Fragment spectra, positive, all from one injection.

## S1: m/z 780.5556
59.0612[2]; 60.0817[4]; 86.0972[19] C5H12N+; 91.9335[2]; 125.0002[11] C2H6O4P+; 184.0737[100] C5H15NO4P+; 185.0772[3]; 780.5512[8] C44H79NO8P+ precursor
Fragments are those of a phosphatidylcholine. Mass fits PC 36:5, C44H78NO8P, as [M+H]+. Only the total of carbons and double bonds is known. RT 10.9 min.

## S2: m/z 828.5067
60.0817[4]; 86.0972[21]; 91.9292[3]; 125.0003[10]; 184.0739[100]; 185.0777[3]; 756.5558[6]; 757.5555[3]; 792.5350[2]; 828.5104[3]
Unassigned. RT 11.0 min.

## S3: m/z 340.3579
57.0706[10] C4H9+; 59.0612[4]; 60.0453[17] C2H6NO+; 69.0708[2] C5H9+; 71.0863[4] C5H11+; 81.0706[2] C6H9+; 85.1015[2] C6H13+; 91.9331[14]; 103.0758[2]; 121.0043[2]; 140.8799[2]; 153.8503[2]; 337.7703[2]; 340.3578[100] C22H46NO+ precursor
C22H46NO+; most likely C22H45NO as [M+H]+. No structure assigned. RT 10.8 min.
Possible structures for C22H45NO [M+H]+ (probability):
N-icosylacetamide, CCCCCCCCCCCCCCCCCCCCNC(C)=O 0.47
Docosanamide, CCCCCCCCCCCCCCCCCCCCCC(N)=O 0.11
something else 0.42

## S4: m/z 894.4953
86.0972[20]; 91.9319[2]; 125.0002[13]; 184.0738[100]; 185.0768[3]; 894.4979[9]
Not annotated. RT 10.8 min.

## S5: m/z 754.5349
59.0612[6]; 60.0816[4] C3H10N+; 86.0971[21] C5H12N+; 88.1125[2]; 91.9326[2]; 102.1285[21] C6H16N+; 125.0001[14] C2H6O4P+; 184.0739[100] C5H15NO4P+; 185.0766[3]; 203.0922[2]; 255.9642[2]; 538.8257[3]; 574.1885[3]; 583.0200[2]; 601.3525[3]; 754.5419[4] C42H77NO8P+ precursor
phosphatidylcholine; PC 34:4; C42H76NO8P; [M+H]+. Sum composition; the individual chains are not resolved. RT 10.8 min.

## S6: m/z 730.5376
59.0611[2]; 73.0292[6] C3H5O2+; 86.0973[14] C5H12N+; 91.9306[2]; 125.0002[7] C2H6O4P+; 184.0739[100] C5H15NO4P+; 185.0771[3]; 730.5359[11] C40H77NO8P+ precursor
Level 3: PC 32:2 | C40H76NO8P | [M+H]+. RT 10.8 min.

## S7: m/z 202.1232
145.0883[1]; 173.0838[1]; 174.0916[43] C11H12NO+ (C2H4 lost); 175.0952[3]; 202.1230[100] C13H16NO+ precursor
Ion formula C13H16NO+; adduct and structure open. Likely class: Quinolines and derivatives. RT 11.0 min.

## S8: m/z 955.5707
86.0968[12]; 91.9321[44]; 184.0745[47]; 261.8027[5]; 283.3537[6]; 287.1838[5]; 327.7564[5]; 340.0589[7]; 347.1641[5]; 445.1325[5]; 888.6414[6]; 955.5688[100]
Unknown. RT 11.0 min.

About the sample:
Organism: Homo sapiens
Mass spectrometer: Q-Exactive
Preparation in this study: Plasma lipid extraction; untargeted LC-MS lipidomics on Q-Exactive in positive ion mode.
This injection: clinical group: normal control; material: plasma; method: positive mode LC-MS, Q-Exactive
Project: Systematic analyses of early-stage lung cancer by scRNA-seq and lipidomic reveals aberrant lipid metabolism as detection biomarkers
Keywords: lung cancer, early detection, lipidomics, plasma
